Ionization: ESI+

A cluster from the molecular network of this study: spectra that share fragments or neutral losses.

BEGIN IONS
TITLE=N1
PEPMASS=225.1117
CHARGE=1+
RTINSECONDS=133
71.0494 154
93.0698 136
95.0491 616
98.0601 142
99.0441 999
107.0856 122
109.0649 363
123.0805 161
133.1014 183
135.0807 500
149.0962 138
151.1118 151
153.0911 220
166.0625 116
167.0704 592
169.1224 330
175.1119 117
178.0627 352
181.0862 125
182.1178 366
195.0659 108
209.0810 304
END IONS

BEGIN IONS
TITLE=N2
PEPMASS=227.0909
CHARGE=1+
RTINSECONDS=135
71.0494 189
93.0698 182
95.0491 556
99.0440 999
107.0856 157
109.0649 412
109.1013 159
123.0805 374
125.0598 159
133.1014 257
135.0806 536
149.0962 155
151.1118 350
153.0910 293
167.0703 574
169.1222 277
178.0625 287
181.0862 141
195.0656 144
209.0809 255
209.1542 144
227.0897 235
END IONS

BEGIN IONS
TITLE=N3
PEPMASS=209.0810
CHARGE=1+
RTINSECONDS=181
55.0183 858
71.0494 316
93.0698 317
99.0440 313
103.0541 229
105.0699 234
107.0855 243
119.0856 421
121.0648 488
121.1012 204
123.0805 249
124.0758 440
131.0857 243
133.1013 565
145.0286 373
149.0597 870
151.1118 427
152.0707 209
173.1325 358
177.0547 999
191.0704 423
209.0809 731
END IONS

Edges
N2 = N3 +H2O (18.0099)
N2 = N1 +O -CH2 (1.9791)

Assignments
N3: [M+H]+ of C11H12O4: Sinapaldehyde, COc1cc(C=CC=O)cc(OC)c1O, or an isomer much like it.
N2: Assigned ions: 167.0703 C9H11O3+, 135.0806 C9H11O+, 99.0440 C5H7O2+, 95.0491 C6H7O+. Likely formula C11H14O5 ([M+H]+, ion C11H15O5+).
N1: Peaks explained: 167.0704 C9H11O3+, 135.0807 C9H11O+, 99.0441 C5H7O2+, 95.0491 C6H7O+. Ion formula C12H17O4+; adduct and structure open.
